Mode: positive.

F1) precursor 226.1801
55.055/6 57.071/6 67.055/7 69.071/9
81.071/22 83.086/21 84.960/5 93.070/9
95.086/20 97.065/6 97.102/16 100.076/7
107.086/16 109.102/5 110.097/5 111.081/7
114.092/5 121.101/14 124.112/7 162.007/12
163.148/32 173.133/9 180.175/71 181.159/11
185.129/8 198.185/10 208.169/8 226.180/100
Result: Ion formula C13H24NO2+; adduct and structure open. (p = 1.00). Observed at 220 s.
Peak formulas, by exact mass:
m/z 226.180 C13H24NO2+ (precursor)
m/z 208.169 C13H22NO+ (H2O lost)
m/z 198.185 C12H24NO+ (CO lost)
m/z 181.159 C12H21O+ (CH3NO lost)
m/z 180.175 C12H22N+ (CH2O2 lost)
m/z 173.133 C13H17+ (2 H2O + NH3 lost)
m/z 163.148 C12H19+ (CH5NO2 lost)
m/z 124.112 C8H14N+
m/z 121.101 C9H13+
m/z 114.092 C6H12NO+
m/z 111.081 C7H11O+
m/z 110.097 C7H12N+
m/z 109.102 C8H13+
m/z 107.086 C8H11+
m/z 100.076 C5H10NO+
m/z 97.102 C7H13+
m/z 97.065 C6H9O+
m/z 95.086 C7H11+
m/z 93.070 C7H9+
m/z 83.086 C6H11+
m/z 81.071 C6H9+
m/z 69.071 C5H9+
m/z 67.055 C5H7+
m/z 57.071 C4H9+
m/z 55.055 C4H7+

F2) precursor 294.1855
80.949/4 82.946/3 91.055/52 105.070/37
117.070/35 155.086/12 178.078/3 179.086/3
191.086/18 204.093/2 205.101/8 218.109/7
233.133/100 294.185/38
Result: Ion formula C20H24NO+; adduct and structure open. (p = 1.00). Observed at 225 s.
Peak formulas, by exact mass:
m/z 294.185 C20H24NO+ (precursor)
m/z 233.133 C18H17+ (C2H7NO lost)
m/z 205.101 C16H13+ (C4H11NO lost)
m/z 191.086 C15H11+
m/z 155.086 C12H11+
m/z 117.070 C9H9+
m/z 105.070 C8H9+
m/z 91.055 C7H7+

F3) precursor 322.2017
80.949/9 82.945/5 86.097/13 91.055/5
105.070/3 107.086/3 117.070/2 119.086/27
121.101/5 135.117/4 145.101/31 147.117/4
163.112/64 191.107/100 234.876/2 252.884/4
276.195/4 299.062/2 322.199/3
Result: Neutral formula C18H27NO4 ([M+H]+); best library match CFA-L-isoleucine, SMILES CCC1C=C(C(=O)NC(C(=O)O)C(C)CC)C2CCC(=O)C2C1. Alternative with the same formula: CCC1CC2C(=O)CCC2C(C(=O)N=C(C(=O)O)C(C)CC)C1. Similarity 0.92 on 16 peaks. Observed at 230 s.
Peak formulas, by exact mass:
m/z 322.199 C18H28NO4+ (precursor)
m/z 191.107 C12H15O2+
m/z 163.112 C11H15O+
m/z 147.117 C11H15+
m/z 145.101 C11H13+
m/z 135.117 C10H15+
m/z 121.101 C9H13+
m/z 119.086 C9H11+
m/z 117.070 C9H9+
m/z 107.086 C8H11+
m/z 105.070 C8H9+
m/z 91.055 C7H7+
m/z 86.097 C5H12N+

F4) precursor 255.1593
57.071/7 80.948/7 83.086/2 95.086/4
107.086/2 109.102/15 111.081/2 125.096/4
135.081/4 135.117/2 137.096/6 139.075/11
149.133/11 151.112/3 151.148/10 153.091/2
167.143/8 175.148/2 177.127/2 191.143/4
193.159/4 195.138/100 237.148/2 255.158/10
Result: Ion formula C14H23O4+; adduct and structure open. (p = 0.99). Observed at 235 s.
Peak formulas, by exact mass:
m/z 255.158 C14H23O4+ (precursor)
m/z 195.138 C12H19O2+ (C2H4O2 lost)
m/z 191.143 C13H19O+ (CH2O2 + H2O lost)
m/z 167.143 C11H19O+ (C3H4O3 lost)
m/z 151.148 C11H19+
m/z 149.133 C11H17+
m/z 139.075 C8H11O2+
m/z 137.096 C9H13O+
m/z 109.102 C8H13+
m/z 95.086 C7H11+
m/z 57.071 C4H9+

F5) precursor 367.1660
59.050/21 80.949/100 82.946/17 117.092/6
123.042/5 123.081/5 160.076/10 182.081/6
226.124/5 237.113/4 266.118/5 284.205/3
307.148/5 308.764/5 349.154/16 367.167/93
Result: Unknown. Observed at 245 s.

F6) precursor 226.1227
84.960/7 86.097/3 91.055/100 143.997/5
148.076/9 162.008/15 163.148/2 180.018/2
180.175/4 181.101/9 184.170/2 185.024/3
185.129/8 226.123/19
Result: Ion formula C15H16NO+; adduct and structure open. (p = 1.00). Observed at 252 s.
Peak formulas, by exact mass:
m/z 226.123 C15H16NO+ (precursor)
m/z 181.101 C14H13+ (CH3NO lost)
m/z 148.076 C9H10NO+ (C6H6 lost)
m/z 91.055 C7H7+

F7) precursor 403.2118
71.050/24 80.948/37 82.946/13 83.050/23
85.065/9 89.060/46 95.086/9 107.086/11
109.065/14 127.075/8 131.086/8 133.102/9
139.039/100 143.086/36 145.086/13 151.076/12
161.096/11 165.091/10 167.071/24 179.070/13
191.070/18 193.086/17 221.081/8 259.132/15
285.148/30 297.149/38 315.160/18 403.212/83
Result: Putatively Citreoviridin (C23H30O6, [M+H]+): C(C=CC=Cc1oc(=O)cc(OC)c1C)=CC(C)=CC1(C)OC(C)C(C)(O)C1O The isomer Citreoviridin 1b (COc1cc(C=CC=CC=CC(C)=CC2(C)OC(C)C(C)(O)C2O)oc(=O)c1C) fits about as well. Observed at 255 s.
Peak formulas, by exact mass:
m/z 403.212 C23H31O6+ (precursor)
m/z 315.160 C19H23O4+ (C4H8O2 lost)
m/z 297.149 C19H21O3+
m/z 285.148 C18H21O3+
m/z 221.081 C12H13O4+
m/z 193.086 C11H13O3+
m/z 191.070 C11H11O3+
m/z 179.070 C10H11O3+
m/z 167.071 C9H11O3+
m/z 165.091 C10H13O2+
m/z 161.096 C11H13O+
m/z 151.076 C9H11O2+
m/z 145.086 C7H13O3+
m/z 143.086 C11H11+
m/z 139.039 C7H7O3+
m/z 133.102 C10H13+
m/z 131.086 C10H11+
m/z 127.075 C7H11O2+
m/z 109.065 C7H9O+
m/z 107.086 C8H11+
m/z 95.086 C7H11+
m/z 85.065 C5H9O+
m/z 83.050 C5H7O+
m/z 71.050 C4H7O+

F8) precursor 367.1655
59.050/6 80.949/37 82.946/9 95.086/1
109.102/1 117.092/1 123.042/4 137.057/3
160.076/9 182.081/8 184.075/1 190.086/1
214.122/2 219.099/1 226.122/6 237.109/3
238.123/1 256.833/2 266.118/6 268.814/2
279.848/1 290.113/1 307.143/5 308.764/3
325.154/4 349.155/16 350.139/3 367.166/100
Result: No confident match or formula. Observed at 257 s.

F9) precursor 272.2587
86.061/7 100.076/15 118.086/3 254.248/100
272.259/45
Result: C16H34NO2+; most likely C16H33NO2 as [M+H]+. No structure assigned. (p = 0.81). Observed at 259 s.
Peak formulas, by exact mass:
m/z 272.259 C16H34NO2+ (precursor)
m/z 254.248 C16H32NO+ (H2O lost)
m/z 100.076 C5H10NO+
m/z 86.061 C4H8NO+
Ranked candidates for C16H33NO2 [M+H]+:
CCCCCCCCCCCCN1CCOC(O)C1 (in silico), p=11%
other, p=89%

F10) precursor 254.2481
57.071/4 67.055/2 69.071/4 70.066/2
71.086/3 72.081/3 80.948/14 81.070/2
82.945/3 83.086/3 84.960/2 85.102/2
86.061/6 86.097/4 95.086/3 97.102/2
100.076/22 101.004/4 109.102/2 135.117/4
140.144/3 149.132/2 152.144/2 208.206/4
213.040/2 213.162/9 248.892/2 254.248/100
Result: Ion formula C16H32NO+; adduct and structure open. (p = 0.94). Observed at 259 s.
Peak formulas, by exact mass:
m/z 254.248 C16H32NO+ (precursor)
m/z 208.206 C14H26N+ (C2H6O lost)
m/z 152.144 C10H18N+
m/z 140.144 C9H18N+
m/z 135.117 C10H15+
m/z 109.102 C8H13+
m/z 100.076 C5H10NO+
m/z 97.102 C7H13+
m/z 95.086 C7H11+
m/z 86.097 C5H12N+
m/z 86.061 C4H8NO+
m/z 85.102 C6H13+
m/z 83.086 C6H11+
m/z 81.070 C6H9+
m/z 72.081 C4H10N+
m/z 71.086 C5H11+
m/z 70.066 C4H8N+
m/z 69.071 C5H9+
m/z 67.055 C5H7+
m/z 57.071 C4H9+

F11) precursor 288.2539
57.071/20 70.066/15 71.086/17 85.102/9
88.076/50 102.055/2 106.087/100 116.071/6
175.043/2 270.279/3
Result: C16H33NO3, seen as [M+H]+. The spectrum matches Lauryl diethanolamide, CCCCCCCCCCCC(=O)N(CCO)CCO (MSI level 2). Chain isomers are possible. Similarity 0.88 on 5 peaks. Observed at 262 s.
Peak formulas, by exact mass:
m/z 106.087 C4H12NO2+
m/z 88.076 C4H10NO+
m/z 71.086 C5H11+
m/z 70.066 C4H8N+
m/z 57.071 C4H9+

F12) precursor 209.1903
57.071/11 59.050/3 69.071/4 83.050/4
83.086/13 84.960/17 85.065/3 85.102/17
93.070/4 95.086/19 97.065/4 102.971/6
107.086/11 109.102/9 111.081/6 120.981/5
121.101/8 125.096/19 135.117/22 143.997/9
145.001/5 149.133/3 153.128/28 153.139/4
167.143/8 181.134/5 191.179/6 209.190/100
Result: Ion formula C14H25O+; adduct and structure open. (p = 1.00). Observed at 266 s.
Peak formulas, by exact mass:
m/z 209.190 C14H25O+ (precursor)
m/z 191.179 C14H23+ (H2O lost)
m/z 167.143 C11H19O+ (C3H6 lost)
m/z 153.128 C10H17O+ (C4H8 lost)
m/z 149.133 C11H17+ (C3H8O lost)
m/z 135.117 C10H15+ (C4H10O lost)
m/z 125.096 C8H13O+ (C6H12 lost)
m/z 121.101 C9H13+ (C5H12O lost)
m/z 111.081 C7H11O+ (C7H14 lost)
m/z 109.102 C8H13+
m/z 107.086 C8H11+
m/z 97.065 C6H9O+
m/z 95.086 C7H11+
m/z 93.070 C7H9+
m/z 85.102 C6H13+
m/z 85.065 C5H9O+
m/z 83.086 C6H11+
m/z 83.050 C5H7O+
m/z 69.071 C5H9+
m/z 59.050 C3H7O+
m/z 57.071 C4H9+

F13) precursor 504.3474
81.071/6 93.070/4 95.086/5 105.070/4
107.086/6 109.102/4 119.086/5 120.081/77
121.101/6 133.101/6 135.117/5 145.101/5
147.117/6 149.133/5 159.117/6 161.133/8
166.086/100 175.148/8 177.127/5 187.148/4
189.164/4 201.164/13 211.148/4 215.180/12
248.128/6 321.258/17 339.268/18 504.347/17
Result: Ion formula C33H46NO3+; adduct and structure open. Likely class: Steroids and steroid derivatives. (p = 1.00). Observed at 297 s.
Peak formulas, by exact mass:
m/z 504.347 C33H46NO3+ (precursor)
m/z 339.268 C24H35O+
m/z 321.258 C24H33+
m/z 248.128 C14H18NO3+
m/z 215.180 C16H23+
m/z 211.148 C16H19+
m/z 201.164 C15H21+
m/z 189.164 C14H21+
m/z 177.127 C12H17O+
m/z 175.148 C13H19+
m/z 166.086 C9H12NO2+
m/z 161.133 C12H17+
m/z 159.117 C12H15+
m/z 149.133 C11H17+
m/z 147.117 C11H15+
m/z 145.101 C11H13+
m/z 135.117 C10H15+
m/z 133.101 C10H13+
m/z 121.101 C9H13+
m/z 120.081 C8H10N+
m/z 119.086 C9H11+
m/z 109.102 C8H13+
m/z 107.086 C8H11+
m/z 95.086 C7H11+
m/z 81.071 C6H9+

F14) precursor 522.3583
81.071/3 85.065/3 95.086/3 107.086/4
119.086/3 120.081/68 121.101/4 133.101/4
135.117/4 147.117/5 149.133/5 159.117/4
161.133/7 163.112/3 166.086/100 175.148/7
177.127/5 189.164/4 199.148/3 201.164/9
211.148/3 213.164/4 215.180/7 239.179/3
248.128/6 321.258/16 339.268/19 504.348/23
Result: Putatively Phenylalanine conjugated chenodeoxycholic acid (C33H49NO5, [M+H-H2O]+): C(C)(CCC(=O)NC(Cc1ccccc1)C(=O)O)C1CCC2C3C(O)CC4CC(O)CCC4(C)C3CCC12C Alternative with the same formula: Phe-HDCA (CC(CCC(=O)NC(Cc1ccccc1)C(=O)O)C1CCC2C3CC(O)C4CC(O)CCC4(C)C3CCC12C). Observed at 299 s.
Peak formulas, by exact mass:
m/z 504.348 C33H46NO3+ (H2O lost)
m/z 339.268 C24H35O+
m/z 321.258 C24H33+
m/z 248.128 C14H18NO3+
m/z 239.179 C18H23+
m/z 215.180 C16H23+
m/z 213.164 C16H21+
m/z 211.148 C16H19+
m/z 201.164 C15H21+
m/z 199.148 C15H19+
m/z 189.164 C14H21+
m/z 177.127 C12H17O+
m/z 175.148 C13H19+
m/z 166.086 C9H12NO2+
m/z 161.133 C12H17+
m/z 159.117 C12H15+
m/z 149.133 C11H17+
m/z 147.117 C11H15+
m/z 135.117 C10H15+
m/z 133.101 C10H13+
m/z 121.101 C9H13+
m/z 120.081 C8H10N+
m/z 119.086 C9H11+
m/z 107.086 C8H11+
m/z 95.086 C7H11+
m/z 85.065 C5H9O+
m/z 81.071 C6H9+

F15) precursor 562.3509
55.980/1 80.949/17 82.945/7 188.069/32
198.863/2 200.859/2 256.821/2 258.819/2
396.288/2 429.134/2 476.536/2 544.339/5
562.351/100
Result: Phe-DCA, CC(CCC(=O)NC(Cc1ccccc1)C(=O)O)C1CCC2C3CCC4CC(O)CCC4(C)C3CC(O)C12C or a close isomer (C33H49NO5, [M+Na]+). (p = 0.91). Observed at 299 s.
Peak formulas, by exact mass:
m/z 562.351 C33H49NNaO5+ (precursor)
m/z 396.288 C24H39NNaO2+
m/z 188.069 C9H11NNaO2+
Ranked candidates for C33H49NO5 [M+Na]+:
Phe-DCA, CC(CCC(=O)NC(Cc1ccccc1)C(=O)O)C1CCC2C3CCC4CC(O)CCC4(C)C3CC(O)C12C, p=20%
Phenylalanine conjugated chenodeoxycholic acid, CC(CCC(=O)NC(Cc1ccccc1)C(=O)O)C1CCC2C3C(O)CC4CC(O)CCC4(C)C3CCC12C, p=4%
other, p=76%

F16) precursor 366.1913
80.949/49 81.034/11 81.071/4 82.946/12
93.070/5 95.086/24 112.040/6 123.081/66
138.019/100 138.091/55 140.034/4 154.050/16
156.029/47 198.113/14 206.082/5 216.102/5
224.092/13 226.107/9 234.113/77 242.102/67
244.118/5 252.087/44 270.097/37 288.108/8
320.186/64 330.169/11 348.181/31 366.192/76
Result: C19H28NO6+; most likely C19H27NO6 as [M+H]+. No structure assigned. (p = 0.97). Observed at 300 s.
Peak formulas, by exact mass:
m/z 366.192 C19H28NO6+ (precursor)
m/z 348.181 C19H26NO5+ (H2O lost)
m/z 320.186 C18H26NO4+ (CH2O2 lost)
m/z 270.097 C12H16NO6+ (C7H12 lost)
m/z 252.087 C12H14NO5+
m/z 244.118 C11H18NO5+
m/z 242.102 C11H16NO5+
m/z 234.113 C13H16NO3+
m/z 226.107 C11H16NO4+
m/z 224.092 C11H14NO4+
m/z 216.102 C13H14NO2+
m/z 206.082 C11H12NO3+
m/z 198.113 C10H16NO3+
m/z 156.029 C6H6NO4+
m/z 154.050 C7H8NO3+
m/z 140.034 C6H6NO3+
m/z 138.091 C8H12NO+
m/z 138.019 C6H4NO3+
m/z 123.081 C8H11O+
m/z 112.040 C5H6NO2+
m/z 95.086 C7H11+
m/z 93.070 C7H9+
m/z 81.071 C6H9+
m/z 81.034 C5H5O+
Ranked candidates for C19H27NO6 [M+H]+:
Harzianic acid, CCCC=CC=CC(O)=C1C(=O)C(CC(O)(C(=O)O)C(C)C)N(C)C1=O, p=45%
other, p=55%

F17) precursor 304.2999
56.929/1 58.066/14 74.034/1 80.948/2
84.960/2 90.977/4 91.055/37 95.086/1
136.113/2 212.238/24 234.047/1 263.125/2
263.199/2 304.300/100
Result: Benzododecinium, CCCCCCCCCCCC[N+](C)(C)Cc1ccccc1 or a close isomer (C21H38N, [M]+). Likely class: Benzene and substituted derivatives. (p = 0.95). Observed at 302 s.
Peak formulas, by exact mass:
m/z 304.300 C21H38N+ (precursor)
m/z 212.238 C14H30N+ (C7H8 lost)
m/z 136.113 C9H14N+
m/z 91.055 C7H7+
m/z 58.066 C3H8N+
Ranked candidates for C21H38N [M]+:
Benzododecinium, CCCCCCCCCCCC[N+](C)(C)Cc1ccccc1, p=95%
other, p=5%

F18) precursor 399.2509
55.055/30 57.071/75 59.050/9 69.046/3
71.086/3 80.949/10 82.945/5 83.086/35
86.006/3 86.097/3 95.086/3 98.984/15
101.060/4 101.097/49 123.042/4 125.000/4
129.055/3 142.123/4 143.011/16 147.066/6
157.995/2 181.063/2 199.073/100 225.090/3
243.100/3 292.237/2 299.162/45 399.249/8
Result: Tri(butoxyethyl)phosphate, CCCCOCCOP(=O)(OCCOCCCC)OCCOCCCC; C18H39O7P, [M+H]+. No standard was run. Likely class: Organic phosphoric acids and derivatives. (p = 0.96). Observed at 312 s.
Peak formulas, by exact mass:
m/z 399.249 C18H40O7P+ (precursor)
m/z 299.162 C12H28O6P+ (*OP(=O)(OCCOCCCC)OCCOCCCC)
m/z 199.073 C6H16O5P+
m/z 147.066 C6H11O4+
m/z 143.011 C2H8O5P+
m/z 101.097 C6H13O+ (*CCOCCCC)
m/z 101.060 C5H9O2+
m/z 98.984 H4O4P+
m/z 83.086 C6H11+
m/z 59.050 C3H7O+
m/z 57.071 C4H9+ (*CCCC)
m/z 55.055 C4H7+
Ranked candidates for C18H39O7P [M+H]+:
Tri(butoxyethyl)phosphate, CCCCOCCOP(=O)(OCCOCCCC)OCCOCCCC, p=96%
other, p=4%

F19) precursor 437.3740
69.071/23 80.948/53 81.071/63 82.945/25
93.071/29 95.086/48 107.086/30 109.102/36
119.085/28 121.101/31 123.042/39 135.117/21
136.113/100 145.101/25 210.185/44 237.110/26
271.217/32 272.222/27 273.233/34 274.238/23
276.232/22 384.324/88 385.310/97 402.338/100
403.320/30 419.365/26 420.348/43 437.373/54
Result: Ion formula C26H49N2O3+; adduct and structure open. (p = 0.92). Observed at 313 s.
Peak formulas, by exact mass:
m/z 437.373 C26H49N2O3+ (precursor)
m/z 420.348 C26H46NO3+ (NH3 lost)
m/z 419.365 C26H47N2O2+ (H2O lost)
m/z 402.338 C26H44NO2+ (H2O + NH3 lost)
m/z 274.238 C15H32NO3+
m/z 272.222 C15H30NO3+
m/z 210.185 C13H24NO+
m/z 145.101 C11H13+
m/z 136.113 C9H14N+
m/z 135.117 C10H15+
m/z 121.101 C9H13+
m/z 119.085 C9H11+
m/z 109.102 C8H13+
m/z 107.086 C8H11+
m/z 95.086 C7H11+
m/z 93.071 C7H9+
m/z 81.071 C6H9+
m/z 69.071 C5H9+

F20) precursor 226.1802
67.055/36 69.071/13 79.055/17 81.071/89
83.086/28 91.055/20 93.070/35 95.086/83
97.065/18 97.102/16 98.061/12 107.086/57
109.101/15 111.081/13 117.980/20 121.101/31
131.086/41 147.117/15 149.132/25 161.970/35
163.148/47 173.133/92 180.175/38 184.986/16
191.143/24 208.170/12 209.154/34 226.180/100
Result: Level 3: related to the [M+H-H2O]+ ion of Brassylic acid, O=C(O)CCCCCCCCCCCC(=O)O, with +HN -O (-0.9840 Da). Ion formula C13H24NO2+. Treat the relationship as a lead only. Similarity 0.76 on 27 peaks. Observed at 340 s.
Peak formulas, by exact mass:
m/z 226.180 C13H24NO2+ (precursor)
m/z 209.154 C13H21O2+ (NH3 lost)
m/z 208.170 C13H22NO+ (H2O lost)
m/z 191.143 C13H19O+ (H2O + NH3 lost)
m/z 180.175 C12H22N+ (CH2O2 lost)
m/z 173.133 C13H17+ (2 H2O + NH3 lost)
m/z 163.148 C12H19+ (CH5NO2 lost)
m/z 149.132 C11H17+ (C2H7NO2 lost)
m/z 147.117 C11H15+ (C2H9NO2 lost)
m/z 131.086 C10H11+ (C3H13NO2 lost)
m/z 121.101 C9H13+
m/z 111.081 C7H11O+
m/z 109.101 C8H13+
m/z 107.086 C8H11+
m/z 97.102 C7H13+
m/z 97.065 C6H9O+
m/z 95.086 C7H11+
m/z 93.070 C7H9+
m/z 91.055 C7H7+
m/z 83.086 C6H11+
m/z 81.071 C6H9+
m/z 79.055 C6H7+

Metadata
Mass spectrometer: Q Exactive
Study design: Mouse fecal samples from ApoE knockout mice were analysed by LC-MS/MS to validate novel bile acid conjugates annotated by the COSMIC workflow. Runs include synthetic bile acid standards, fecal samples and samples spiked with standards.
This injection: material: phenylalanine-conjugated bile acid standard; run type: standard
Title: ApoE KO additional experiments with bile acids
